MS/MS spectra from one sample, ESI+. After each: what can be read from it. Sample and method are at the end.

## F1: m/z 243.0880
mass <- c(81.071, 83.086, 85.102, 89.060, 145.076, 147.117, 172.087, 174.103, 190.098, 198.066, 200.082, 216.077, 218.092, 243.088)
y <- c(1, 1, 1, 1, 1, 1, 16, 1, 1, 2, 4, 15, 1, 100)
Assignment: Putatively lumichrome (C12H10N4O2, [M+H]+): c1(C)cc2nc3c(=O)[nH]c(=O)[nH]c3nc2cc1C Regioisomers cannot be ruled out by MS2. Compound class: Organoheterocyclic compounds > Pteridines and derivatives. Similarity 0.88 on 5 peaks. tR 0.2 min.
Peak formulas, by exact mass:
- m/z 243.088 C12H11N4O2+ precursor
- m/z 216.077 C11H10N3O2+ (loss of HCN)
- m/z 200.082 C11H10N3O+ (loss of HNCO)
- m/z 198.066 C11H8N3O+ (loss of CH3NO)
- m/z 172.087 C10H10N3+ (loss of C2HNO2)

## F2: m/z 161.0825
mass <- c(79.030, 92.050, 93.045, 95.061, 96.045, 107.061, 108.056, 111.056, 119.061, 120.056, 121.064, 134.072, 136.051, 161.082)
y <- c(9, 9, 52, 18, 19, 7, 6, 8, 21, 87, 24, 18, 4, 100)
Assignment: Ion formula C8H9N4+; adduct and structure open. Confidence 1.00. tR 0.2 min.
Peak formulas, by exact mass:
- m/z 161.082 C8H9N4+ precursor
- m/z 134.072 C7H8N3+ (loss of HCN)
- m/z 121.064 C6H7N3+•
- m/z 120.056 C6H6N3+ (loss of C2H3N)
- m/z 119.061 C7H7N2+ (loss of CH2N2)
- m/z 108.056 C5H6N3+ (loss of C3H3N)
- m/z 107.061 C6H7N2+ (loss of C2H2N2)
- m/z 95.061 C5H7N2+ (loss of C3H2N2)
- m/z 93.045 C5H5N2+ (loss of C3H4N2)
- m/z 92.050 C6H6N+ (loss of C2H3N3)
- m/z 79.030 C4H3N2+ (loss of C4H6N2)

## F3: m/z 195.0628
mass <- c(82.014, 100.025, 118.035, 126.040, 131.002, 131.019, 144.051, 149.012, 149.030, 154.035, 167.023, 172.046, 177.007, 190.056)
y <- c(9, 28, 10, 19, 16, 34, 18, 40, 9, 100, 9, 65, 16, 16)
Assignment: Unassigned. tR 0.3 min.

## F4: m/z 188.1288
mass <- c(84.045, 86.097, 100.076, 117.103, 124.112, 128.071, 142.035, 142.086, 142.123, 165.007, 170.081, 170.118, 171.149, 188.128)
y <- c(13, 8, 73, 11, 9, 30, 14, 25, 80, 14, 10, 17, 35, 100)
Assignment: C9H18NO3+; most likely C9H17NO3 as [M+H]+. No structure assigned. Confidence 0.94. tR 0.3 min.
Peak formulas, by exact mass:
- m/z 188.128 C9H18NO3+ precursor
- m/z 170.118 C9H16NO2+ (loss of H2O)
- m/z 142.123 C8H16NO+ (loss of CH2O2)
- m/z 142.086 C7H12NO2+ (loss of C2H6O)
- m/z 128.071 C6H10NO2+ (loss of C3H8O)
- m/z 124.112 C8H14N+ (loss of CH2O2 + H2O)
- m/z 100.076 C5H10NO+ (loss of C4H8O2)
- m/z 86.097 C5H12N+
- m/z 84.045 C4H6NO+

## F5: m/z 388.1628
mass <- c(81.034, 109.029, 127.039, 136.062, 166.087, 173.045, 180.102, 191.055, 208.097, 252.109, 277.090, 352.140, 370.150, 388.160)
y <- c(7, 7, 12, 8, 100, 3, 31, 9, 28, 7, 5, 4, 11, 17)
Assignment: Ion formula C17H26NO9+; adduct and structure open. Confidence 0.97. tR 0.3 min.
Peak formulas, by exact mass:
- m/z 388.160 C17H26NO9+ precursor
- m/z 370.150 C17H24NO8+ (loss of H2O)
- m/z 352.140 C17H22NO7+ (loss of 2 H2O)
- m/z 252.109 C9H18NO7+
- m/z 208.097 C11H14NO3+
- m/z 191.055 C7H11O6+
- m/z 180.102 C10H14NO2+
- m/z 166.087 C9H12NO2+
- m/z 127.039 C6H7O3+
- m/z 109.029 C6H5O2+
- m/z 81.034 C5H5O+

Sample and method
Species: Mus musculus
MS platform: Q Exactive
Preparation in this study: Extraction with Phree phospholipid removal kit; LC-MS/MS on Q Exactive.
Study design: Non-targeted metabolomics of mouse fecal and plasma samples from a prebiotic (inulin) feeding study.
Treatment: inulin prebiotic
Material: feces
Extract: Phree phospholipid removal kit
Dataset: Plasma and Fecal Samples
